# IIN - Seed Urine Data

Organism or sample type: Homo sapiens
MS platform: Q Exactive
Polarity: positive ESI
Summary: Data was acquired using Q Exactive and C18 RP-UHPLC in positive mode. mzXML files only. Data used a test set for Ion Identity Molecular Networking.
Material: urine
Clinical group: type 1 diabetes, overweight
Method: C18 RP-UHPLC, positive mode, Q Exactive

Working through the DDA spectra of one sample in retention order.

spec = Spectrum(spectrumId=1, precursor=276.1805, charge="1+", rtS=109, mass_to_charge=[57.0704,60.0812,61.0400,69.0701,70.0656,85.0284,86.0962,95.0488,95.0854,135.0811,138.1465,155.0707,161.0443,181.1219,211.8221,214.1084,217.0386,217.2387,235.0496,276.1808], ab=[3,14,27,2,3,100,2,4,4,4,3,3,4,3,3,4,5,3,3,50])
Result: acylcarnitine; CAR 6:0;O; C13H25NO5; [M+H]+.
Assigned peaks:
60.0812 C3H10N+
85.0284 C4H5O2+ (loss of C9H21NO3)
95.0488 C6H7O+ (loss of C7H19NO4)
135.0811 C9H11O+ (loss of C4H15NO4)
276.1808 C13H26NO5+ precursor

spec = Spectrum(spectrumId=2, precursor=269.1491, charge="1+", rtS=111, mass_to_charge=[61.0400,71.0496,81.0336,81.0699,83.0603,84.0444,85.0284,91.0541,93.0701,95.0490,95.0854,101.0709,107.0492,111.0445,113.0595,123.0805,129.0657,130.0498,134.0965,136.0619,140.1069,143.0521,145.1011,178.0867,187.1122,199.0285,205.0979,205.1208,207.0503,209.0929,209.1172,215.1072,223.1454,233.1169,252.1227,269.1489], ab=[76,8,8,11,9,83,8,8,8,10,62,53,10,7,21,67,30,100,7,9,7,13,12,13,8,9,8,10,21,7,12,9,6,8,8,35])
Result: C13H21N2O4+; most likely C13H20N2O4 as [M+H]+. No structure assigned. Estimated probability 0.96.
Assigned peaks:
71.0496 C4H7O+ (loss of C9H14N2O3)
81.0336 C5H5O+ (loss of C8H16N2O3)
81.0699 C6H9+ (loss of C7H12N2O4)
83.0603 C4H7N2+ (loss of C9H14O4)
84.0444 C4H6NO+ (loss of C9H15NO3)
85.0284 C4H5O2+ (loss of C9H16N2O2)
91.0541 C7H7+ (loss of C6H14N2O4)
93.0701 C7H9+ (loss of C6H12N2O4)
95.0490 C6H7O+ (loss of C7H14N2O3)
95.0854 C7H11+ (loss of C6H10N2O4)
101.0709 C4H9N2O+ (loss of C9H12O3)
107.0492 C7H7O+ (loss of C6H14N2O3)
111.0445 C6H7O2+ (loss of C7H14N2O2)
113.0595 C6H9O2+ (loss of C7H12N2O2)
123.0805 C8H11O+ (loss of C5H10N2O3)
129.0657 C5H9N2O2+ (loss of C8H12O2)
130.0498 C5H8NO3+ (loss of C8H13NO)
134.0965 C9H12N+ (loss of C4H9NO4)
140.1069 C8H14NO+ (loss of C5H7NO3)
145.1011 C11H13+ (loss of C2H8N2O4)
178.0867 C10H12NO2+ (loss of C3H9NO2)
205.0979 C11H13N2O2+ (loss of C2H8O2)
209.0929 C10H13N2O3+ (loss of C3H8O)
209.1172 C12H17O3+ (loss of CH4N2O)
252.1227 C13H18NO4+ (loss of NH3)
269.1489 C13H21N2O4+ precursor

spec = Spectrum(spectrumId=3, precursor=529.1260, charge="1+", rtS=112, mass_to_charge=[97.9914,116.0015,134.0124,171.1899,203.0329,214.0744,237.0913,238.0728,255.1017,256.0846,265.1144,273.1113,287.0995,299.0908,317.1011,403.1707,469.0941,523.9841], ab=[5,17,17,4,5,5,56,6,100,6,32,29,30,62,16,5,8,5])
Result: No confident match or formula.

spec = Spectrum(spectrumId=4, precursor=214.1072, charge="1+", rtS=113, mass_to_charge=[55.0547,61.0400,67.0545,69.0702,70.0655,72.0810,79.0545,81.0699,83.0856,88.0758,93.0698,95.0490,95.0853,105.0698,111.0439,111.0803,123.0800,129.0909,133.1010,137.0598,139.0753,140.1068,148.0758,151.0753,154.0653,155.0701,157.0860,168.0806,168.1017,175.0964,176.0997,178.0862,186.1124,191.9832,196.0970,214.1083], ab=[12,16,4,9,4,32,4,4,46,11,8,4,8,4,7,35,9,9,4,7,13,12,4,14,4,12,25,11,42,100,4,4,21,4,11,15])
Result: The ion is C10H16NO4+. Estimated probability 1.00.
Assigned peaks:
55.0547 C4H7+ (loss of C6H9NO4)
67.0545 C5H7+ (loss of C5H9NO4)
69.0702 C5H9+ (loss of C5H7NO4)
70.0655 C4H8N+ (loss of C6H8O4)
72.0810 C4H10N+ (loss of C6H6O4)
79.0545 C6H7+ (loss of C4H9NO4)
81.0699 C6H9+ (loss of C4H7NO4)
83.0856 C6H11+ (loss of C4H5NO4)
88.0758 C4H10NO+ (loss of C6H6O3)
93.0698 C7H9+ (loss of C3H7NO4)
95.0853 C7H11+ (loss of C3H5NO4)
111.0439 C6H7O2+ (loss of C4H9NO2)
111.0803 C7H11O+ (loss of C3H5NO3)
123.0800 C8H11O+ (loss of C2H5NO3)
129.0909 C7H13O2+ (loss of C3H3NO2)
137.0598 C8H9O2+ (loss of C2H7NO2)
139.0753 C8H11O2+ (loss of C2H5NO2)
140.1068 C8H14NO+ (loss of C2H2O3)
151.0753 C9H11O2+ (loss of CH5NO2)
155.0701 C8H11O3+ (loss of C2H5NO)
157.0860 C8H13O3+ (loss of C2H3NO)
168.1017 C9H14NO2+ (loss of CH2O2)
175.0964 C8H15O4+ (loss of C2HN)
178.0862 C10H12NO2+ (loss of 2 H2O)
186.1124 C9H16NO3+ (loss of CO)
196.0970 C10H14NO3+ (loss of H2O)
214.1083 C10H16NO4+ precursor

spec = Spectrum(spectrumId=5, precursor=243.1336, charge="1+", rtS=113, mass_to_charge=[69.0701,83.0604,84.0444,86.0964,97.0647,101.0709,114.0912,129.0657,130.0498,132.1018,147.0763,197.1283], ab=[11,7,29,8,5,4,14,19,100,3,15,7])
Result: C11H19N2O4+; most likely C11H18N2O4 as [M+H]+. No structure assigned. Estimated probability 0.74.
Assigned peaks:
69.0701 C5H9+ (loss of C6H10N2O4)
83.0604 C4H7N2+ (loss of C7H12O4)
84.0444 C4H6NO+ (loss of C7H13NO3)
86.0964 C5H12N+ (loss of C6H7NO4)
97.0647 C6H9O+ (loss of C5H10N2O3)
101.0709 C4H9N2O+ (loss of C7H10O3)
114.0912 C6H12NO+ (loss of C5H7NO3)
129.0657 C5H9N2O2+ (loss of C6H10O2)
130.0498 C5H8NO3+ (loss of C6H11NO)
147.0763 C5H11N2O3+ (loss of C6H8O)
197.1283 C10H17N2O2+ (loss of CH2O2)

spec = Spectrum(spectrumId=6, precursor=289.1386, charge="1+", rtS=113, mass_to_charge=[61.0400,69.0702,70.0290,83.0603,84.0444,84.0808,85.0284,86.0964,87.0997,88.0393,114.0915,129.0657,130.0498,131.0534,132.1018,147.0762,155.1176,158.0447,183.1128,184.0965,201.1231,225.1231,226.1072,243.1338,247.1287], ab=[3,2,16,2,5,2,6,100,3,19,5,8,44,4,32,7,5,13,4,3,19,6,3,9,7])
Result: C12H21N2O6+; most likely C12H20N2O6 as [M+H]+. No structure assigned. Estimated probability 0.99.
Assigned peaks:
70.0290 C3H4NO+
84.0444 C4H6NO+
85.0284 C4H5O2+
86.0964 C5H12N+
88.0393 C3H6NO2+
114.0915 C6H12NO+ (loss of C6H9NO5)
129.0657 C5H9N2O2+ (loss of C7H12O4)
130.0498 C5H8NO3+ (loss of C7H13NO3)
132.1018 C6H14NO2+ (loss of C6H7NO4)
147.0762 C5H11N2O3+ (loss of C7H10O3)
155.1176 C8H15N2O+ (loss of C4H6O5)
158.0447 C6H8NO4+ (loss of C6H13NO2)
201.1231 C9H17N2O3+ (loss of C3H4O3)
225.1231 C11H17N2O3+ (loss of CH2O2 + H2O)
243.1338 C11H19N2O4+ (loss of CH2O2)
247.1287 C10H19N2O5+ (loss of C2H2O)

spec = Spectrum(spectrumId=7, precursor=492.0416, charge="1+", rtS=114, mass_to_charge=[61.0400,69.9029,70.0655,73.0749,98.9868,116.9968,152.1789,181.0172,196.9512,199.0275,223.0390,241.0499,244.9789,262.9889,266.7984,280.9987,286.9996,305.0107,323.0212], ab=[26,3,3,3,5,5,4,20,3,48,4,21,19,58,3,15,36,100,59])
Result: Unknown.

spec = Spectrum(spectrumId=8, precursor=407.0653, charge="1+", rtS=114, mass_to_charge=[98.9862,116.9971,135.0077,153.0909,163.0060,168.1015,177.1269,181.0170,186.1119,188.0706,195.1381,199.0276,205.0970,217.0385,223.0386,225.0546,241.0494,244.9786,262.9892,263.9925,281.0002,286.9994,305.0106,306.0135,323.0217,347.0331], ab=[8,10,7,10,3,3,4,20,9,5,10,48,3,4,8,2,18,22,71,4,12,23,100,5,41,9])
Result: Not annotated.

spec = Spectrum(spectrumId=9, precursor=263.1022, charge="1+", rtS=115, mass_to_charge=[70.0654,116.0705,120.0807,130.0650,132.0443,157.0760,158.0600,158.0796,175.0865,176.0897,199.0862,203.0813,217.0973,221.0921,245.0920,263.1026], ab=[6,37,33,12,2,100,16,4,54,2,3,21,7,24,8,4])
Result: C13H15N2O4+; most likely C13H14N2O4 as [M+H]+. No structure assigned. Estimated probability 0.99.
Structure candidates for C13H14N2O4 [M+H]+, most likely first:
CC(=O)N1C(C(=O)O)CC2(O)c3ccccc3NC12, p=40%
2-acetamido-3-(2-oxo-1,3-dihydroindol-3-yl)propanoic acid, CC(=O)NC(CC1C(=O)Nc2ccccc21)C(=O)O, p=16%
other, p=44%
Assigned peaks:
70.0654 C4H8N+ (loss of C9H7NO4)
116.0705 C5H10NO2+ (loss of C8H5NO2)
120.0807 C8H10N+ (loss of C5H5NO4)
130.0650 C9H8N+ (loss of C4H7NO4)
157.0760 C10H9N2+ (loss of C3H6O4)
158.0600 C10H8NO+ (loss of C3H7NO3)
175.0865 C10H11N2O+ (loss of C3H4O3)
203.0813 C11H11N2O2+ (loss of C2H4O2)
217.0973 C12H13N2O2+ (loss of CH2O2)
221.0921 C11H13N2O3+ (loss of C2H2O)
245.0920 C13H13N2O3+ (loss of H2O)
263.1026 C13H15N2O4+ precursor

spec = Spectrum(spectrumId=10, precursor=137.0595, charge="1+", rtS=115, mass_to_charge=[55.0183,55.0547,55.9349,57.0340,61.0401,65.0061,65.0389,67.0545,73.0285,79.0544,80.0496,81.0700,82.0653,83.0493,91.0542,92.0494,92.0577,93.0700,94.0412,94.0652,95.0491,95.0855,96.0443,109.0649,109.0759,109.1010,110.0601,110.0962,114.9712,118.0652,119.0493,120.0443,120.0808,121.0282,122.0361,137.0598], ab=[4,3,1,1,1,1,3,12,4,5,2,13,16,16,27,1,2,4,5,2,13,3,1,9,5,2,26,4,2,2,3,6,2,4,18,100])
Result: The ion is C8H9O2+. Estimated probability 0.98.
Assigned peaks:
55.0183 C3H3O+ (loss of C5H6O)
55.0547 C4H7+ (loss of C4H2O2)
57.0340 C3H5O+ (loss of C5H4O)
65.0389 C5H5+ (loss of C3H4O2)
67.0545 C5H7+ (loss of C3H2O2)
73.0285 C3H5O2+ (loss of C5H4)
79.0544 C6H7+ (loss of C2H2O2)
81.0700 C6H9+ (loss of C2O2)
83.0493 C5H7O+ (loss of C3H2O)
91.0542 C7H7+ (loss of CH2O2)
93.0700 C7H9+ (loss of CO2)
94.0412 C6H6O+•
95.0491 C6H7O+ (loss of C2H2O)
109.0649 C7H9O+ (loss of CO)
119.0493 C8H7O+ (loss of H2O)
121.0282 C7H5O2+ (loss of CH4)
122.0361 C7H6O2+•
137.0598 C8H9O2+ precursor

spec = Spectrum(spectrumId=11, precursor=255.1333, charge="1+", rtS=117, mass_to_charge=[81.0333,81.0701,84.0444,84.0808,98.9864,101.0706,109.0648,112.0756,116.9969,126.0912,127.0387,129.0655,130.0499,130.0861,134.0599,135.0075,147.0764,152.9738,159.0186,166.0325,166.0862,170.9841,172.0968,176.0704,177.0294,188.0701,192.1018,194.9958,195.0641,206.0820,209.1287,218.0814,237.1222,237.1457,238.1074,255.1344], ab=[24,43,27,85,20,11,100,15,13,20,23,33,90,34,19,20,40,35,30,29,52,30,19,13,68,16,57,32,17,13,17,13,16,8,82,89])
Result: C12H19N2O4+; most likely C12H18N2O4 as [M+H]+. No structure assigned. Estimated probability 0.77.
Structure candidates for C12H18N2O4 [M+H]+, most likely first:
CCC=CC=CC(=O)NC(CCC(N)=O)C(=O)O (in silico), p=12%
other, p=88%
Assigned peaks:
81.0333 C5H5O+ (loss of C7H14N2O3)
81.0701 C6H9+ (loss of C6H10N2O4)
84.0444 C4H6NO+ (loss of C8H13NO3)
84.0808 C5H10N+ (loss of C7H9NO4)
101.0706 C4H9N2O+ (loss of C8H10O3)
109.0648 C7H9O+ (loss of C5H10N2O3)
112.0756 C6H10NO+ (loss of C6H9NO3)
126.0912 C7H12NO+ (loss of C5H7NO3)
127.0387 C6H7O3+ (loss of C6H12N2O)
129.0655 C5H9N2O2+ (loss of C7H10O2)
130.0499 C5H8NO3+ (loss of C7H11NO)
130.0861 C6H12NO2+ (loss of C6H7NO2)
134.0599 C8H8NO+ (loss of C4H11NO3)
147.0764 C5H11N2O3+ (loss of C7H8O)
166.0862 C9H12NO2+ (loss of C3H7NO2)
172.0968 C8H14NO3+ (loss of C4H5NO)
176.0704 C10H10NO2+ (loss of C2H9NO2)
188.0701 C11H10NO2+ (loss of CH9NO2)
192.1018 C11H14NO2+ (loss of CH5NO2)
195.0641 C10H11O4+ (loss of C2H8N2)
206.0820 C11H12NO3+ (loss of CH7NO)
209.1287 C11H17N2O2+ (loss of CH2O2)
237.1222 C12H17N2O3+ (loss of H2O)
238.1074 C12H16NO4+ (loss of NH3)
255.1344 C12H19N2O4+ precursor

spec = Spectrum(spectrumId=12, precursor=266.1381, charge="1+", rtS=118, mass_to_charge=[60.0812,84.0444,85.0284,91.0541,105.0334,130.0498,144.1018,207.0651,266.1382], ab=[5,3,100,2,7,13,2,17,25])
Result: [M]+ of Benzoyl-carnitine (C14H20NO4); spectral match. C[N+](C)(C)CC(CC(=O)O)OC(=O)c1ccccc1.
Assigned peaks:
60.0812 C3H10N+ protonated trimethylamine
85.0284 C4H5O2+ acylcarnitine marker
105.0334 C7H5O+ benzoyl
144.1018 C7H14NO2+ (loss of C7H6O2)
207.0651 C11H11O4+ (loss of C3H9N)
266.1382 C14H20NO4+ precursor

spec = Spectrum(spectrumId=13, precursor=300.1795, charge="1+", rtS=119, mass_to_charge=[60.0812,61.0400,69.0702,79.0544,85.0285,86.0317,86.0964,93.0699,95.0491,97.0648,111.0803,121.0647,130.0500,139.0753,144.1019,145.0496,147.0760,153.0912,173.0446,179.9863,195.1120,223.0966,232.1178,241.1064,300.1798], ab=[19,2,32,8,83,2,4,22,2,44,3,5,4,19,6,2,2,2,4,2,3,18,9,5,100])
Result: Level 3: CAR 8:2;O | C15H25NO5 | [M+H]+.
Assigned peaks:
60.0812 C3H10N+
69.0702 C5H9+
79.0544 C6H7+
85.0285 C4H5O2+
86.0964 C5H12N+
93.0699 C7H9+
97.0648 C6H9O+
121.0647 C8H9O+ (loss of C7H17NO4)
130.0500 C5H8NO3+ (loss of C10H18O2)
139.0753 C8H11O2+ (loss of C7H15NO3)
144.1019 C7H14NO2+ (loss of C8H12O3)
173.0446 C7H9O5+ (loss of C8H17N)
223.0966 C12H15O4+ (loss of C3H11NO)
232.1178 C10H18NO5+ (loss of C5H8)
241.1064 C12H17O5+ (loss of C3H9N)
300.1798 C15H26NO5+ precursor

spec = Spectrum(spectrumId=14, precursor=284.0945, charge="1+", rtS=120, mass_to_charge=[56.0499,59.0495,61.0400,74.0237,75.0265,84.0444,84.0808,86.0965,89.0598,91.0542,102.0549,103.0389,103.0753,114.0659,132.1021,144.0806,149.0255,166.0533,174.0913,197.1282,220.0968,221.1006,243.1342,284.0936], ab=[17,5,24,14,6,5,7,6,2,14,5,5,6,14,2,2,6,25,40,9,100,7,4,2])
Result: C13H18NO4S+; most likely C13H17NO4S as [M+H]+. No structure assigned. Estimated probability 0.98.
Structure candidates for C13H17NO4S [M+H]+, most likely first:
4-methylsulfinyl-2-[(2-phenylacetyl)amino]butanoic acid, CS(=O)CCC(NC(=O)Cc1ccccc1)C(=O)O (in silico), p=22%
other, p=78%
Assigned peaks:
56.0499 C3H6N+
59.0495 C3H7O+
74.0237 C2H4NO2+
84.0444 C4H6NO+
84.0808 C5H10N+
86.0965 C5H12N+ (loss of C8H6O4S)
91.0542 C7H7+ (loss of C6H11NO4S)
102.0549 C4H8NO2+ (loss of C9H10O2S)
103.0389 C4H7O3+ (loss of C9H11NOS)
103.0753 C5H11O2+ (loss of C8H7NO2S)
166.0533 C5H12NO3S+ (loss of C8H6O)
174.0913 C11H12NO+ (loss of C2H6O3S)
220.0968 C12H14NO3+ (loss of CH4OS)
284.0936 C13H18NO4S+ precursor

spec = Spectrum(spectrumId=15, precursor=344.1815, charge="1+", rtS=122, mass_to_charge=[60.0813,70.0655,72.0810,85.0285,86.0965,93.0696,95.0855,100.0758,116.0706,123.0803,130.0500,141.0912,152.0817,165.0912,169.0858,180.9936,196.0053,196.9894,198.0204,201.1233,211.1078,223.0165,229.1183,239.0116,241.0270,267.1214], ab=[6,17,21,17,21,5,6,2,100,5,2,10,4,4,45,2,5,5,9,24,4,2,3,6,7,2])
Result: C15H26N3O6+; most likely C15H25N3O6 as [M+H]+. No structure assigned. Estimated probability 0.99.
Assigned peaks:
60.0813 C3H10N+
70.0655 C4H8N+
72.0810 C4H10N+
85.0285 C4H5O2+
86.0965 C5H12N+
93.0696 C7H9+
95.0855 C7H11+
116.0706 C5H10NO2+
123.0803 C8H11O+
141.0912 C8H13O2+
165.0912 C10H13O2+ (loss of C5H13N3O4)
169.0858 C9H13O3+ (loss of C6H13N3O3)
201.1233 C9H17N2O3+ (loss of C6H9NO3)
211.1078 C10H15N2O3+ (loss of C5H11NO3)

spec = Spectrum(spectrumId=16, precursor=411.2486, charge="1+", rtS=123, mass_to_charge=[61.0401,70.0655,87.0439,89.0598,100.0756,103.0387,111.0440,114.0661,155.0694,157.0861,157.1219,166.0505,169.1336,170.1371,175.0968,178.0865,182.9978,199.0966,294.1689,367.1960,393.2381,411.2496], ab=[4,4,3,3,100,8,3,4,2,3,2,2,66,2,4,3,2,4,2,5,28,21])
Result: Best ion formula, uncertain: C21H35N2O6+. Estimated probability 0.53.
Assigned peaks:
70.0655 C4H8N+
100.0756 C5H10NO+
103.0387 C4H7O3+
169.1336 C9H17N2O+
393.2381 C21H33N2O5+ (loss of H2O)
411.2496 C21H35N2O6+ precursor

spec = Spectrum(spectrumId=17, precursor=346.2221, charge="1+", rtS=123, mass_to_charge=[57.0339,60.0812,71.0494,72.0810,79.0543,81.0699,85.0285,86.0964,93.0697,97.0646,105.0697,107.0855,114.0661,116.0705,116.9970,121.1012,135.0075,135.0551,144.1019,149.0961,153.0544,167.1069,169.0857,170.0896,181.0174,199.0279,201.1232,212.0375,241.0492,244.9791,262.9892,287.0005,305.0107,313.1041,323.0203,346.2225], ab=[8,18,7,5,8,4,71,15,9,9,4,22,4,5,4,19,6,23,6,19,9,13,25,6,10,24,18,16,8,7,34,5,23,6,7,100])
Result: CAR 10:1;O2, C17H31NO6, [M+H]+; acylcarnitine by its class-specific fragments.
Assigned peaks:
57.0339 C3H5O+
60.0812 C3H10N+
71.0494 C4H7O+
72.0810 C4H10N+
79.0543 C6H7+
81.0699 C6H9+
85.0285 C4H5O2+
86.0964 C5H12N+
93.0697 C7H9+
97.0646 C6H9O+
105.0697 C8H9+
107.0855 C8H11+
116.0705 C5H10NO2+
121.1012 C9H13+
144.1019 C7H14NO2+
149.0961 C10H13O+ (loss of C7H19NO5)
153.0544 C8H9O3+ (loss of C9H23NO3)
167.1069 C10H15O2+ (loss of C7H17NO4)
169.0857 C9H13O3+ (loss of C8H19NO3)
346.2225 C17H32NO6+ precursor

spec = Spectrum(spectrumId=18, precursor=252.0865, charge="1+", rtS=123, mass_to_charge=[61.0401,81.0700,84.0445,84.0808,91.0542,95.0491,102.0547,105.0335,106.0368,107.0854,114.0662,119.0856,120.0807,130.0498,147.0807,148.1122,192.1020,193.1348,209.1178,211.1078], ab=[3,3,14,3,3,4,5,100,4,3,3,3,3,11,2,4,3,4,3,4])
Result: Tentative: 2-(phenylcarbonylamino)pentanedioic acid (C12H13NO5, [M+H]+), O=C(O)CCC(NC(=O)c1ccccc1)C(=O)O, or a close isomer.
Assigned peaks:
84.0445 C4H6NO+ (loss of C8H8O4)
95.0491 C6H7O+ (loss of C6H7NO4)
102.0547 C4H8NO2+ (loss of C8H6O3)
105.0335 C7H5O+ (loss of C5H9NO4)
130.0498 C5H8NO3+ (loss of C7H6O2)
